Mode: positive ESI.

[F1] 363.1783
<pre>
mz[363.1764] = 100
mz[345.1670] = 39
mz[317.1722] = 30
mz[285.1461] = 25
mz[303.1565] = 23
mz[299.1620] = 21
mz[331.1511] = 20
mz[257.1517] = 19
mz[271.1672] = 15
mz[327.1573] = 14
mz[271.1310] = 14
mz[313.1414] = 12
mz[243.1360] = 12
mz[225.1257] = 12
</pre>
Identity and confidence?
Composition C20H27O6+; not identified further. tR 7.2 min.
Peak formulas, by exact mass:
- 225.1257: C16H17O+ loss of C4H10O5
- 243.1360: C16H19O2+ loss of C4H8O4
- 257.1517: C17H21O2+ loss of C3H6O4
- 271.1310: C17H19O3+ loss of C3H8O3
- 271.1672: C18H23O2+ loss of C2H4O4
- 285.1461: C18H21O3+ loss of C2H6O3
- 299.1620: C19H23O3+ loss of CH2O2 + H2O
- 303.1565: C18H23O4+ loss of C2H4O2
- 313.1414: C19H21O4+ loss of CH6O2
- 317.1722: C19H25O4+ loss of CH2O2
- 327.1573: C20H23O4+ loss of 2 H2O
- 331.1511: C19H23O5+ loss of CH4O
- 345.1670: C20H25O5+ loss of H2O
- 363.1764: C20H27O6+ (precursor)

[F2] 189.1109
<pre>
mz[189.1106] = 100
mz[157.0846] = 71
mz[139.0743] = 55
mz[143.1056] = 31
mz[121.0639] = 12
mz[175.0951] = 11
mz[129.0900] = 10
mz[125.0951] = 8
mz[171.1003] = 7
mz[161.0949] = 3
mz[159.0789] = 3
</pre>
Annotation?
Composition C9H17O4+; not identified further. tR 7.2 min.
Peak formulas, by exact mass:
- 121.0639: C8H9O+ loss of CH8O3
- 125.0951: C8H13O+ loss of CH2O2 + H2O
- 129.0900: C7H13O2+ loss of C2H4O2
- 139.0743: C8H11O2+ loss of CH6O2
- 143.1056: C8H15O2+ loss of CH2O2
- 157.0846: C8H13O3+ loss of CH4O
- 171.1003: C9H15O3+ loss of H2O
- 175.0951: C8H15O4+ loss of CH2
- 189.1106: C9H17O4+ (precursor)

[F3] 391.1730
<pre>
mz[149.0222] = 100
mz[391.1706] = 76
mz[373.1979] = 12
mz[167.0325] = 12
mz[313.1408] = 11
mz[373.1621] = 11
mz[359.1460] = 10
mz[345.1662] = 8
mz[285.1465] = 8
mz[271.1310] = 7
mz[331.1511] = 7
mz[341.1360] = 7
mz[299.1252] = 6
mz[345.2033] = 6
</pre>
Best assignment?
Composition C21H27O7+; not identified further. tR 7.3 min.
Peak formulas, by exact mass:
- 149.0222: C8H5O3+
- 167.0325: C8H7O4+
- 271.1310: C17H19O3+ loss of C4H8O4
- 285.1465: C18H21O3+ loss of C3H6O4
- 299.1252: C18H19O4+ loss of C3H8O3
- 313.1408: C19H21O4+ loss of C2H6O3
- 331.1511: C19H23O5+ loss of C2H4O2
- 341.1360: C20H21O5+ loss of CH6O2
- 345.1662: C20H25O5+ loss of CH2O2
- 359.1460: C20H23O6+ loss of CH4O
- 373.1621: C21H25O6+ loss of H2O
- 391.1706: C21H27O7+ (precursor)

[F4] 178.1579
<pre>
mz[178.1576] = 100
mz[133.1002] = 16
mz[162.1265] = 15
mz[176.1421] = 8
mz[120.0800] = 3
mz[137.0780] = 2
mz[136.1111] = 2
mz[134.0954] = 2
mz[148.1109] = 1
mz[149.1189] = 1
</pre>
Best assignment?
Ion C12H20N+, likely [M+H]+ of C12H19N; structure open. tR 7.2 min.
Peak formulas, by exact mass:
- 120.0800: C8H10N+ loss of C4H10
- 133.1002: C10H13+ loss of C2H7N
- 134.0954: C9H12N+ loss of C3H8
- 136.1111: C9H14N+ loss of C3H6
- 148.1109: C10H14N+ loss of C2H6
- 162.1265: C11H16N+ loss of CH4
- 178.1576: C12H20N+ (precursor)
Candidates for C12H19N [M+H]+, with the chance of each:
- 31% 2,6-Diisopropylaniline, CC(C)c1cccc(C(C)C)c1N
- 69% something else

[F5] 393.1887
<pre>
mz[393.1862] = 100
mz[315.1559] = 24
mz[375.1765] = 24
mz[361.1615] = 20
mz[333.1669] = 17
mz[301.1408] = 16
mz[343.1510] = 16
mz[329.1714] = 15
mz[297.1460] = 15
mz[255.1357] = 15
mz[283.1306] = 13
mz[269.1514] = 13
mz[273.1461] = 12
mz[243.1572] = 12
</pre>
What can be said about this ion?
Ion C21H29O7+, likely [M+H]+ of C21H28O7; structure open. tR 7.4 min.
Peak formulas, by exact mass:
- 243.1572: C13H23O4+ loss of C8H6O3
- 255.1357: C17H19O2+ loss of C4H10O5
- 269.1514: C18H21O2+ loss of C3H8O5
- 273.1461: C17H21O3+ loss of C4H8O4
- 283.1306: C18H19O3+ loss of C3H10O4
- 297.1460: C19H21O3+ loss of C2H8O4
- 301.1408: C18H21O4+ loss of C3H8O3
- 315.1559: C19H23O4+ loss of C2H6O3
- 329.1714: C20H25O4+ loss of CH2O2 + H2O
- 333.1669: C19H25O5+ loss of C2H4O2
- 343.1510: C20H23O5+ loss of CH6O2
- 361.1615: C20H25O6+ loss of CH4O
- 375.1765: C21H27O6+ loss of H2O
- 393.1862: C21H29O7+ (precursor)

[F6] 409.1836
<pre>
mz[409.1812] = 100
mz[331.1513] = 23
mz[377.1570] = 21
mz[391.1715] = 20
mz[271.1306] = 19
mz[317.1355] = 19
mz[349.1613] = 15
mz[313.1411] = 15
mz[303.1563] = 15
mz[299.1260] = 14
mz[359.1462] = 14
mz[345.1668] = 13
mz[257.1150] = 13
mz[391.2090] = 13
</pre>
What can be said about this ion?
Ion C21H29O8+, likely [M+H]+ of C21H28O8; structure open. tR 7.3 min.
Peak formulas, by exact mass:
- 257.1150: C16H17O3+ loss of C5H12O5
- 271.1306: C17H19O3+ loss of C4H10O5
- 299.1260: C18H19O4+ loss of C3H10O4
- 303.1563: C18H23O4+ loss of C3H6O4
- 313.1411: C19H21O4+ loss of C2H8O4
- 317.1355: C18H21O5+ loss of C3H8O3
- 331.1513: C19H23O5+ loss of C2H6O3
- 345.1668: C20H25O5+ loss of CH2O2 + H2O
- 349.1613: C19H25O6+ loss of C2H4O2
- 359.1462: C20H23O6+ loss of CH6O2
- 377.1570: C20H25O7+ loss of CH4O
- 391.1715: C21H27O7+ loss of H2O
- 409.1812: C21H29O8+ (precursor)

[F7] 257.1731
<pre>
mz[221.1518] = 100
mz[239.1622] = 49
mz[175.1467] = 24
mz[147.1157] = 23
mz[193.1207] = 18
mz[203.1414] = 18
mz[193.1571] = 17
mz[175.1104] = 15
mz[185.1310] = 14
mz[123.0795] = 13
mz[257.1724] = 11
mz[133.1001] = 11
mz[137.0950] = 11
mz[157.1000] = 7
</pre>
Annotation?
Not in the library, but it fragments like Palitantin (CCCC=CC=CC1CC(O)C(O)C(=O)C1CO) offset by +2.0157 = +H2. Likely C14H24O4, observed as [M+H]+. The link is tentative. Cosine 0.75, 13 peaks. tR 7.1 min.
Peak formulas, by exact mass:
- 133.1001: C10H13+ loss of C4H12O4
- 147.1157: C11H15+ loss of C3H10O4
- 157.1000: C12H13+ loss of C2H12O4
- 175.1467: C13H19+ loss of CH6O4
- 185.1310: C14H17+ loss of H8O4
- 193.1207: C12H17O2+ loss of C2H8O2
- 193.1571: C13H21O+ loss of CH2O2 + H2O
- 203.1414: C14H19O+ loss of 3 H2O
- 221.1518: C14H21O2+ loss of 2 H2O
- 239.1622: C14H23O3+ loss of H2O
- 257.1724: C14H25O4+ (precursor)

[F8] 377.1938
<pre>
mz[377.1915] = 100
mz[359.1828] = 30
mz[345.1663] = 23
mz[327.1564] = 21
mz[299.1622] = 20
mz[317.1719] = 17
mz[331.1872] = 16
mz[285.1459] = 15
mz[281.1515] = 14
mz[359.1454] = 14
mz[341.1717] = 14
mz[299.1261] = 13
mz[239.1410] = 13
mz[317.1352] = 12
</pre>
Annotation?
Ion C21H29O6+, likely [M+H]+ of C21H28O6; structure open. tR 7.2 min.
Peak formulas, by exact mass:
- 239.1410: C17H19O+ loss of C4H10O5
- 281.1515: C19H21O2+ loss of C2H8O4
- 285.1459: C18H21O3+ loss of C3H8O3
- 299.1261: C18H19O4+ loss of C3H10O2
- 299.1622: C19H23O3+ loss of C2H6O3
- 317.1352: C18H21O5+ loss of C3H8O
- 317.1719: C19H25O4+ loss of C2H4O2
- 327.1564: C20H23O4+ loss of CH6O2
- 331.1872: C20H27O4+ loss of CH2O2
- 341.1717: C21H25O4+ loss of 2 H2O
- 345.1663: C20H25O5+ loss of CH4O
- 359.1828: C21H27O5+ loss of H2O
- 377.1915: C21H29O6+ (precursor)

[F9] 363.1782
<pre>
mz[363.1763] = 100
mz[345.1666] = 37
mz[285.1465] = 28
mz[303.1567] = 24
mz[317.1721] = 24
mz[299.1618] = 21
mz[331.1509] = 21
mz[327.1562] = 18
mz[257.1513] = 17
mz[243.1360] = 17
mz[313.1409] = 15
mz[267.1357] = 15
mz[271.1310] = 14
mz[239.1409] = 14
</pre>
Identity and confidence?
Composition C20H27O6+; not identified further. tR 7.1 min.
Peak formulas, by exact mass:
- 239.1409: C17H19O+ loss of C3H8O5
- 243.1360: C16H19O2+ loss of C4H8O4
- 257.1513: C17H21O2+ loss of C3H6O4
- 267.1357: C18H19O2+ loss of C2H8O4
- 271.1310: C17H19O3+ loss of C3H8O3
- 285.1465: C18H21O3+ loss of C2H6O3
- 299.1618: C19H23O3+ loss of CH2O2 + H2O
- 303.1567: C18H23O4+ loss of C2H4O2
- 313.1409: C19H21O4+ loss of CH6O2
- 317.1721: C19H25O4+ loss of CH2O2
- 327.1562: C20H23O4+ loss of 2 H2O
- 331.1509: C19H23O5+ loss of CH4O
- 345.1666: C20H25O5+ loss of H2O
- 363.1763: C20H27O6+ (precursor)

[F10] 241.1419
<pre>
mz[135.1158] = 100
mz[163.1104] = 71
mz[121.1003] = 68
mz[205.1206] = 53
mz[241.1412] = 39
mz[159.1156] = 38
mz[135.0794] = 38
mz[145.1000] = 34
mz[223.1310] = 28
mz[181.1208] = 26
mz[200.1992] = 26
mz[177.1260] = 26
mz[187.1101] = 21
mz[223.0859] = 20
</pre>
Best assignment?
Ion C13H21O4+, likely [M+H]+ of C13H20O4; structure open. tR 7.1 min.
Peak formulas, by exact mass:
- 121.1003: C9H13+ loss of C4H8O4
- 135.0794: C9H11O+ loss of C4H10O3
- 135.1158: C10H15+ loss of C3H6O4
- 145.1000: C11H13+ loss of C2H8O4
- 159.1156: C12H15+ loss of CH6O4
- 163.1104: C11H15O+ loss of C2H6O3
- 177.1260: C12H17O+ loss of CH2O2 + H2O
- 181.1208: C11H17O2+ loss of C2H4O2
- 187.1101: C13H15O+ loss of 3 H2O
- 205.1206: C13H17O2+ loss of 2 H2O
- 223.1310: C13H19O3+ loss of H2O
- 241.1412: C13H21O4+ (precursor)

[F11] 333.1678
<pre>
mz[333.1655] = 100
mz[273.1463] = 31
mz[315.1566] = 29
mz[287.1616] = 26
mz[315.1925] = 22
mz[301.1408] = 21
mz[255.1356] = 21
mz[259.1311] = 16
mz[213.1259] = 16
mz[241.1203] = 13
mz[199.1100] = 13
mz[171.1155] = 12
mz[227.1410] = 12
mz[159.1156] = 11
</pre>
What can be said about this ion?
Composition C19H25O5+; not identified further. tR 7.5 min.
Peak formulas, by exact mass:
- 159.1156: C12H15+ loss of C7H10O5
- 171.1155: C13H15+ loss of C6H10O5
- 199.1100: C14H15O+ loss of C5H10O4
- 213.1259: C15H17O+ loss of C4H8O4
- 227.1410: C16H19O+ loss of C3H6O4
- 241.1203: C16H17O2+ loss of C3H8O3
- 255.1356: C17H19O2+ loss of C2H6O3
- 259.1311: C16H19O3+ loss of C3H6O2
- 273.1463: C17H21O3+ loss of C2H4O2
- 287.1616: C18H23O3+ loss of CH2O2
- 301.1408: C18H21O4+ loss of CH4O
- 315.1566: C19H23O4+ loss of H2O
- 333.1655: C19H25O5+ (precursor)

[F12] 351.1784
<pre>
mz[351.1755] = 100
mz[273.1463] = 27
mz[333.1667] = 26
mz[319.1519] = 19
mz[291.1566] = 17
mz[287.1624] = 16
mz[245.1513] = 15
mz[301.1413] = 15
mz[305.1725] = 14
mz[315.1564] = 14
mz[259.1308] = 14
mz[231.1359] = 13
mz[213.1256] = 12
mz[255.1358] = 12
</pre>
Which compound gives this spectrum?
Ion C19H27O6+, likely [M+H]+ of C19H26O6; structure open. tR 7.3 min.
Peak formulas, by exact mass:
- 213.1256: C15H17O+ loss of C4H10O5
- 231.1359: C15H19O2+ loss of C4H8O4
- 245.1513: C16H21O2+ loss of C3H6O4
- 255.1358: C17H19O2+ loss of C2H8O4
- 259.1308: C16H19O3+ loss of C3H8O3
- 273.1463: C17H21O3+ loss of C2H6O3
- 287.1624: C18H23O3+ loss of CH2O2 + H2O
- 291.1566: C17H23O4+ loss of C2H4O2
- 301.1413: C18H21O4+ loss of CH6O2
- 305.1725: C18H25O4+ loss of CH2O2
- 315.1564: C19H23O4+ loss of 2 H2O
- 319.1519: C18H23O5+ loss of CH4O
- 333.1667: C19H25O5+ loss of H2O
- 351.1755: C19H27O6+ (precursor)

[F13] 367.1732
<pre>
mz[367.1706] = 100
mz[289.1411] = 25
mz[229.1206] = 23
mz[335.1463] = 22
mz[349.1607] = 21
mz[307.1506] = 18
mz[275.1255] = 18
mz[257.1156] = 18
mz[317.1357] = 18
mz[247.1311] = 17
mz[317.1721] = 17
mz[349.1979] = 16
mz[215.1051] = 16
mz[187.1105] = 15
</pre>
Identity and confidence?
Ion C19H27O7+, likely [M+H]+ of C19H26O7; structure open. tR 7.3 min.
Peak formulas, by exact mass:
- 187.1105: C13H15O+ loss of C6H12O6
- 215.1051: C14H15O2+ loss of C5H12O5
- 229.1206: C15H17O2+ loss of C4H10O5
- 247.1311: C15H19O3+ loss of C4H8O4
- 257.1156: C16H17O3+ loss of C3H10O4
- 275.1255: C16H19O4+ loss of C3H8O3
- 289.1411: C17H21O4+ loss of C2H6O3
- 317.1357: C18H21O5+ loss of CH6O2
- 335.1463: C18H23O6+ loss of CH4O
- 367.1706: C19H27O7+ (precursor)

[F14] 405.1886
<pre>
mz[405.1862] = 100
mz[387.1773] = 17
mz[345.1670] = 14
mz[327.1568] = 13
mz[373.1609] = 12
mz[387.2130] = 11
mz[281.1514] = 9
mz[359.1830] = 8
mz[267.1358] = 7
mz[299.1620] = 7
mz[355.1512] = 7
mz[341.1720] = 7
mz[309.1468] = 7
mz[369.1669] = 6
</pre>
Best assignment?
Ion C22H29O7+, likely [M+H]+ of C22H28O7; structure open. tR 7.3 min.
Peak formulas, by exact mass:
- 267.1358: C18H19O2+ loss of C4H10O5
- 281.1514: C19H21O2+ loss of C3H8O5
- 299.1620: C19H23O3+ loss of C3H6O4
- 309.1468: C20H21O3+ loss of C2H8O4
- 327.1568: C20H23O4+ loss of C2H6O3
- 341.1720: C21H25O4+ loss of CH2O2 + H2O
- 345.1670: C20H25O5+ loss of C2H4O2
- 355.1512: C21H23O5+ loss of CH6O2
- 359.1830: C21H27O5+ loss of CH2O2
- 369.1669: C22H25O5+ loss of 2 H2O
- 373.1609: C21H25O6+ loss of CH4O
- 387.1773: C22H27O6+ loss of H2O
- 405.1862: C22H29O7+ (precursor)

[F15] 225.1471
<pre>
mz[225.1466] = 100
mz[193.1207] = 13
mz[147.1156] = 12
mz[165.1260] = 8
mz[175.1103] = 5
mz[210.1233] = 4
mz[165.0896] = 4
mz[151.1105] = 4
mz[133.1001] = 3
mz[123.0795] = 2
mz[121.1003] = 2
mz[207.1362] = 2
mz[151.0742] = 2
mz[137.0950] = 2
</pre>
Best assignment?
Composition C13H21O3+; not identified further. tR 7.4 min.
Peak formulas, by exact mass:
- 121.1003: C9H13+ loss of C4H8O3
- 123.0795: C8H11O+ loss of C5H10O2
- 133.1001: C10H13+ loss of C3H8O3
- 137.0950: C9H13O+ loss of C4H8O2
- 147.1156: C11H15+ loss of C2H6O3
- 151.0742: C9H11O2+ loss of C4H10O
- 151.1105: C10H15O+ loss of C3H6O2
- 165.0896: C10H13O2+ loss of C3H8O
- 165.1260: C11H17O+ loss of C2H4O2
- 175.1103: C12H15O+ loss of CH6O2
- 193.1207: C12H17O2+ loss of CH4O
- 207.1362: C13H19O2+ loss of H2O
- 210.1233: C12H18O3+•
- 225.1466: C13H21O3+ (precursor)

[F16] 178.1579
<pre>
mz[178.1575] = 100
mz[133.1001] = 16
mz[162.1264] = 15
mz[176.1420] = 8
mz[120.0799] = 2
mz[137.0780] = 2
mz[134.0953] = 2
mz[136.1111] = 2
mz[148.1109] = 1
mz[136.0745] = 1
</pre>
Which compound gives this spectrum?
Ion C12H20N+, likely [M+H]+ of C12H19N; structure open. tR 7.1 min.
Peak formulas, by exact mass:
- 120.0799: C8H10N+ loss of C4H10
- 133.1001: C10H13+ loss of C2H7N
- 134.0953: C9H12N+ loss of C3H8
- 136.1111: C9H14N+ loss of C3H6
- 148.1109: C10H14N+ loss of C2H6
- 162.1264: C11H16N+ loss of CH4
- 178.1575: C12H20N+ (precursor)
Candidates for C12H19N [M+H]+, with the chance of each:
- 31% 2,6-Diisopropylaniline, CC(C)c1cccc(C(C)C)c1N
- 69% something else

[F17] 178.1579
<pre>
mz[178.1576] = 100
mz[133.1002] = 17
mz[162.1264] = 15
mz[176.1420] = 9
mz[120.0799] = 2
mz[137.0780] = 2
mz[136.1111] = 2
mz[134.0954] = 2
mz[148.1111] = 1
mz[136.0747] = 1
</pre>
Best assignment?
Ion C12H20N+, likely [M+H]+ of C12H19N; structure open. tR 7.0 min.
Peak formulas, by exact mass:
- 120.0799: C8H10N+ loss of C4H10
- 133.1002: C10H13+ loss of C2H7N
- 134.0954: C9H12N+ loss of C3H8
- 136.1111: C9H14N+ loss of C3H6
- 148.1111: C10H14N+ loss of C2H6
- 162.1264: C11H16N+ loss of CH4
- 178.1576: C12H20N+ (precursor)
Candidates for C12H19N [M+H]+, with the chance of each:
- 31% 2,6-Diisopropylaniline, CC(C)c1cccc(C(C)C)c1N
- 69% something else

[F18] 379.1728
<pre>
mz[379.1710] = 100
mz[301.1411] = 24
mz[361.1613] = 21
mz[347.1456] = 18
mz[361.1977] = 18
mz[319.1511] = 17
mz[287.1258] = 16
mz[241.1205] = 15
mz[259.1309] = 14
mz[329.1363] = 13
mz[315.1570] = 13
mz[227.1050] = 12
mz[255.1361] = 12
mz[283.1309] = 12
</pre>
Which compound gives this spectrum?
Ion C20H27O7+, likely [M+H]+ of C20H26O7; structure open. tR 7.1 min.
Peak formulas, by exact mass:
- 227.1050: C15H15O2+ loss of C5H12O5
- 241.1205: C16H17O2+ loss of C4H10O5
- 255.1361: C17H19O2+ loss of C3H8O5
- 259.1309: C16H19O3+ loss of C4H8O4
- 283.1309: C18H19O3+ loss of C2H8O4
- 287.1258: C17H19O4+ loss of C3H8O3
- 301.1411: C18H21O4+ loss of C2H6O3
- 315.1570: C19H23O4+ loss of CH2O2 + H2O
- 319.1511: C18H23O5+ loss of C2H4O2
- 329.1363: C19H21O5+ loss of CH6O2
- 347.1456: C19H23O6+ loss of CH4O
- 361.1613: C20H25O6+ loss of H2O
- 379.1710: C20H27O7+ (precursor)

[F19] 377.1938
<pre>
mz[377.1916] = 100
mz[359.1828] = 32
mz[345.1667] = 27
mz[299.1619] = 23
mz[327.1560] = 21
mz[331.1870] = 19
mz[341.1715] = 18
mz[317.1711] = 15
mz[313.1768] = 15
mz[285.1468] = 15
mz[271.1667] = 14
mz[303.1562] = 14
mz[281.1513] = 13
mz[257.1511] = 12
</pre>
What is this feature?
Ion C21H29O6+, likely [M+H]+ of C21H28O6; structure open. tR 7.5 min.
Peak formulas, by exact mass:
- 257.1511: C17H21O2+ loss of C4H8O4
- 271.1667: C18H23O2+ loss of C3H6O4
- 281.1513: C19H21O2+ loss of C2H8O4
- 285.1468: C18H21O3+ loss of C3H8O3
- 299.1619: C19H23O3+ loss of C2H6O3
- 303.1562: C18H23O4+ loss of C3H6O2
- 313.1768: C20H25O3+ loss of CH2O2 + H2O
- 327.1560: C20H23O4+ loss of CH6O2
- 331.1870: C20H27O4+ loss of CH2O2
- 341.1715: C21H25O4+ loss of 2 H2O
- 345.1667: C20H25O5+ loss of CH4O
- 359.1828: C21H27O5+ loss of H2O
- 377.1916: C21H29O6+ (precursor)

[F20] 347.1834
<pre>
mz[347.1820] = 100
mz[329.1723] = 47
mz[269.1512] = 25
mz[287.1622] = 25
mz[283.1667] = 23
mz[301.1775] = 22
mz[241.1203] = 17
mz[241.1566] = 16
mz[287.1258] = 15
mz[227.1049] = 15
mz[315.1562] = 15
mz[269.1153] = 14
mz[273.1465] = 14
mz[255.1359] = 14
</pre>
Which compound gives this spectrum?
Composition C20H27O5+; not identified further. tR 7.3 min.
Peak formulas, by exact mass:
- 227.1049: C15H15O2+ loss of C5H12O3
- 241.1203: C16H17O2+ loss of C4H10O3
- 241.1566: C17H21O+ loss of C3H6O4
- 255.1359: C17H19O2+ loss of C3H8O3
- 269.1153: C17H17O3+ loss of C3H10O2
- 269.1512: C18H21O2+ loss of C2H6O3
- 273.1465: C17H21O3+ loss of C3H6O2
- 283.1667: C19H23O2+ loss of CH2O2 + H2O
- 287.1258: C17H19O4+ loss of C3H8O
- 287.1622: C18H23O3+ loss of C2H4O2
- 301.1775: C19H25O3+ loss of CH2O2
- 315.1562: C19H23O4+ loss of CH4O
- 329.1723: C20H25O4+ loss of H2O
- 347.1820: C20H27O5+ (precursor)

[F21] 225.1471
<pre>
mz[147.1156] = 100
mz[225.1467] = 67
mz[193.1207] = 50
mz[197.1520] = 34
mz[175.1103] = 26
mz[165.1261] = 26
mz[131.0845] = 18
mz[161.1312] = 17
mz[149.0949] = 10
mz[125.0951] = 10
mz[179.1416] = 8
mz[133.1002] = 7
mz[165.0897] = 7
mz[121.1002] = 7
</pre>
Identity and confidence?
Composition C13H21O3+; not identified further. tR 7.3 min.
Peak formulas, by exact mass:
- 121.1002: C9H13+ loss of C4H8O3
- 125.0951: C8H13O+ loss of C5H8O2
- 131.0845: C10H11+ loss of C3H10O3
- 133.1002: C10H13+ loss of C3H8O3
- 147.1156: C11H15+ loss of C2H6O3
- 149.0949: C10H13O+ loss of C3H8O2
- 161.1312: C12H17+ loss of CH2O2 + H2O
- 165.0897: C10H13O2+ loss of C3H8O
- 165.1261: C11H17O+ loss of C2H4O2
- 175.1103: C12H15O+ loss of CH6O2
- 179.1416: C12H19O+ loss of CH2O2
- 193.1207: C12H17O2+ loss of CH4O
- 197.1520: C12H21O2+ loss of CO
- 225.1467: C13H21O3+ (precursor)

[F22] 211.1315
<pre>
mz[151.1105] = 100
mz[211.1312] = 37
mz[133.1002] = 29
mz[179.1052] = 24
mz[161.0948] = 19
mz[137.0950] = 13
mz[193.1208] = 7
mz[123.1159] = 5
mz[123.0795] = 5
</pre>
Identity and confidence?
Composition C12H19O3+; not identified further. tR 7.1 min.
Peak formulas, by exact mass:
- 123.0795: C8H11O+ loss of C4H8O2
- 123.1159: C9H15+ loss of C3H4O3
- 133.1002: C10H13+ loss of C2H6O3
- 137.0950: C9H13O+ loss of C3H6O2
- 151.1105: C10H15O+ loss of C2H4O2
- 161.0948: C11H13O+ loss of CH6O2
- 179.1052: C11H15O2+ loss of CH4O
- 193.1208: C12H17O2+ loss of H2O
- 211.1312: C12H19O3+ (precursor)

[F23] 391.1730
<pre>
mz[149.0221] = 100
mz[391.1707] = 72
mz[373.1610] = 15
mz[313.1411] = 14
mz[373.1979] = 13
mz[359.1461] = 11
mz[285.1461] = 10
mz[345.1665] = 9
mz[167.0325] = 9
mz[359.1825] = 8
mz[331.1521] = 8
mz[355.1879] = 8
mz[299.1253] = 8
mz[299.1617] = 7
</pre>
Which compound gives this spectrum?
Composition C21H27O7+; not identified further. tR 6.9 min.
Peak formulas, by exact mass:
- 149.0221: C8H5O3+
- 167.0325: C8H7O4+
- 285.1461: C18H21O3+ loss of C3H6O4
- 299.1253: C18H19O4+ loss of C3H8O3
- 299.1617: C19H23O3+ loss of C2H4O4
- 313.1411: C19H21O4+ loss of C2H6O3
- 331.1521: C19H23O5+ loss of C2H4O2
- 345.1665: C20H25O5+ loss of CH2O2
- 359.1461: C20H23O6+ loss of CH4O
- 373.1610: C21H25O6+ loss of H2O
- 391.1707: C21H27O7+ (precursor)

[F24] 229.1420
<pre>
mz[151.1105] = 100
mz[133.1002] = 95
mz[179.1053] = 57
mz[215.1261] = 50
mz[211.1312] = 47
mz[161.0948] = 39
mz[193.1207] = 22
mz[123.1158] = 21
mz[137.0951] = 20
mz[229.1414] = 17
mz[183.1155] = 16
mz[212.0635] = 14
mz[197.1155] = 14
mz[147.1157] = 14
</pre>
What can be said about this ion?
Ion C12H21O4+, likely [M+H]+ of C12H20O4; structure open. tR 7.1 min.
Peak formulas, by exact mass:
- 123.1158: C9H15+ loss of C3H6O4
- 133.1002: C10H13+ loss of C2H8O4
- 137.0951: C9H13O+ loss of C3H8O3
- 147.1157: C11H15+ loss of CH6O4
- 151.1105: C10H15O+ loss of C2H6O3
- 161.0948: C11H13O+ loss of CH8O3
- 179.1053: C11H15O2+ loss of CH6O2
- 193.1207: C12H17O2+ loss of 2 H2O
- 197.1155: C11H17O3+ loss of CH4O
- 211.1312: C12H19O3+ loss of H2O
- 215.1261: C11H19O4+ loss of CH2
- 229.1414: C12H21O4+ (precursor)

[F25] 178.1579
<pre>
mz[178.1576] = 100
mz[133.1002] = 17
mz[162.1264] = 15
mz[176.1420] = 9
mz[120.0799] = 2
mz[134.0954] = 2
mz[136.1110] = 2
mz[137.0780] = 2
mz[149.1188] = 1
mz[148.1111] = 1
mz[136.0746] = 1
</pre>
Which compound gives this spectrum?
Ion C12H20N+, likely [M+H]+ of C12H19N; structure open. Class: Benzene and substituted derivatives. tR 7.3 min.
Peak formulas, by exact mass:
- 120.0799: C8H10N+ loss of C4H10
- 133.1002: C10H13+ loss of C2H7N
- 134.0954: C9H12N+ loss of C3H8
- 136.1110: C9H14N+ loss of C3H6
- 148.1111: C10H14N+ loss of C2H6
- 162.1264: C11H16N+ loss of CH4
- 178.1576: C12H20N+ (precursor)
Candidates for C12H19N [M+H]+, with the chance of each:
- 31% 2,6-Diisopropylaniline, CC(C)c1cccc(C(C)C)c1N
- 69% something else

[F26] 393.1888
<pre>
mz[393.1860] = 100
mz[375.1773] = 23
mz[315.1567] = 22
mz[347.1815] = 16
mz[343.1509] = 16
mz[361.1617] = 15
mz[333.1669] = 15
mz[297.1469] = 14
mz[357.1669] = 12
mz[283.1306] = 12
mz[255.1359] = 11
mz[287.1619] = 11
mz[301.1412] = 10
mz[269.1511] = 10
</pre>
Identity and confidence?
Ion C21H29O7+, likely [M+H]+ of C21H28O7; structure open. tR 7.1 min.
Peak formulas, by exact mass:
- 255.1359: C17H19O2+ loss of C4H10O5
- 269.1511: C18H21O2+ loss of C3H8O5
- 283.1306: C18H19O3+ loss of C3H10O4
- 287.1619: C18H23O3+ loss of C3H6O4
- 297.1469: C19H21O3+ loss of C2H8O4
- 301.1412: C18H21O4+ loss of C3H8O3
- 315.1567: C19H23O4+ loss of C2H6O3
- 333.1669: C19H25O5+ loss of C2H4O2
- 343.1509: C20H23O5+ loss of CH6O2
- 357.1669: C21H25O5+ loss of 2 H2O
- 361.1617: C20H25O6+ loss of CH4O
- 375.1773: C21H27O6+ loss of H2O
- 393.1860: C21H29O7+ (precursor)

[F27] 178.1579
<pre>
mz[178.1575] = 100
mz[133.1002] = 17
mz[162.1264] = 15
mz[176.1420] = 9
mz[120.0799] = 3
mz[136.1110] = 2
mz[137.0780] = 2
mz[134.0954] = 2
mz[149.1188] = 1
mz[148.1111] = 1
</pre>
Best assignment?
Ion C12H20N+, likely [M+H]+ of C12H19N; structure open. tR 7.4 min.
Peak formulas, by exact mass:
- 120.0799: C8H10N+ loss of C4H10
- 133.1002: C10H13+ loss of C2H7N
- 134.0954: C9H12N+ loss of C3H8
- 136.1110: C9H14N+ loss of C3H6
- 148.1111: C10H14N+ loss of C2H6
- 162.1264: C11H16N+ loss of CH4
- 178.1575: C12H20N+ (precursor)
Candidates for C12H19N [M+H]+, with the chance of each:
- 31% 2,6-Diisopropylaniline, CC(C)c1cccc(C(C)C)c1N
- 69% something else

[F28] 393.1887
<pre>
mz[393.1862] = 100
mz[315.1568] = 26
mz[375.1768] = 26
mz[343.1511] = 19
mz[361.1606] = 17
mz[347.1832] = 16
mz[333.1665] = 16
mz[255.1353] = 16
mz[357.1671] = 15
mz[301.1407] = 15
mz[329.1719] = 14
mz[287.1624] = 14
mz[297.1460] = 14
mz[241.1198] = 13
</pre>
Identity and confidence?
Ion C21H29O7+, likely [M+H]+ of C21H28O7; structure open. tR 7.2 min.
Peak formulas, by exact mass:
- 241.1198: C16H17O2+ loss of C5H12O5
- 255.1353: C17H19O2+ loss of C4H10O5
- 287.1624: C18H23O3+ loss of C3H6O4
- 297.1460: C19H21O3+ loss of C2H8O4
- 301.1407: C18H21O4+ loss of C3H8O3
- 315.1568: C19H23O4+ loss of C2H6O3
- 329.1719: C20H25O4+ loss of CH2O2 + H2O
- 333.1665: C19H25O5+ loss of C2H4O2
- 343.1511: C20H23O5+ loss of CH6O2
- 347.1832: C20H27O5+ loss of CH2O2
- 357.1671: C21H25O5+ loss of 2 H2O
- 361.1606: C20H25O6+ loss of CH4O
- 375.1768: C21H27O6+ loss of H2O
- 393.1862: C21H29O7+ (precursor)

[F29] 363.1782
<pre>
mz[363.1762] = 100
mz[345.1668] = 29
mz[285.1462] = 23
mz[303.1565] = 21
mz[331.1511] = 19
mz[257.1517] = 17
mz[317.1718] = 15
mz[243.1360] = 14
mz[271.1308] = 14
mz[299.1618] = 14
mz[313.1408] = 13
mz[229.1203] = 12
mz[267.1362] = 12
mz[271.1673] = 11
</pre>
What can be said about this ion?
Composition C20H27O6+; not identified further. tR 7.4 min.
Peak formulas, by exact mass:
- 229.1203: C15H17O2+ loss of C5H10O4
- 243.1360: C16H19O2+ loss of C4H8O4
- 257.1517: C17H21O2+ loss of C3H6O4
- 267.1362: C18H19O2+ loss of C2H8O4
- 271.1308: C17H19O3+ loss of C3H8O3
- 271.1673: C18H23O2+ loss of C2H4O4
- 285.1462: C18H21O3+ loss of C2H6O3
- 299.1618: C19H23O3+ loss of CH2O2 + H2O
- 303.1565: C18H23O4+ loss of C2H4O2
- 313.1408: C19H21O4+ loss of CH6O2
- 317.1718: C19H25O4+ loss of CH2O2
- 331.1511: C19H23O5+ loss of CH4O
- 345.1668: C20H25O5+ loss of H2O
- 363.1762: C20H27O6+ (precursor)

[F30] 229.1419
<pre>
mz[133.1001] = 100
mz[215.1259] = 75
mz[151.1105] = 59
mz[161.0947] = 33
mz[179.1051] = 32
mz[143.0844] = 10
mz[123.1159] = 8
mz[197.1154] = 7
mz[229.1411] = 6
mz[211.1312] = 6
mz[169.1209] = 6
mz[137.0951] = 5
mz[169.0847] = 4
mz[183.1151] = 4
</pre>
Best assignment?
Ion C12H21O4+, likely [M+H]+ of C12H20O4; structure open. tR 7.0 min.
Peak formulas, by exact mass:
- 123.1159: C9H15+ loss of C3H6O4
- 133.1001: C10H13+ loss of C2H8O4
- 137.0951: C9H13O+ loss of C3H8O3
- 143.0844: C11H11+ loss of CH10O4
- 151.1105: C10H15O+ loss of C2H6O3
- 161.0947: C11H13O+ loss of CH8O3
- 169.0847: C9H13O3+ loss of C3H8O
- 169.1209: C10H17O2+ loss of C2H4O2
- 179.1051: C11H15O2+ loss of CH6O2
- 197.1154: C11H17O3+ loss of CH4O
- 211.1312: C12H19O3+ loss of H2O
- 215.1259: C11H19O4+ loss of CH2
- 229.1411: C12H21O4+ (precursor)

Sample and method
Listed for the study as a whole: Synechococcus, environmental samples
MS platform: Orbitrap Fusion
Preparation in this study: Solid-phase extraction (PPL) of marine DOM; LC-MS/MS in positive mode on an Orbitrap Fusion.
Material: marine DOM (PPL extract)
Method: positive mode MS2, Orbitrap Fusion
Title: DOM Interlab-LCMS 2021 - lab20
Repository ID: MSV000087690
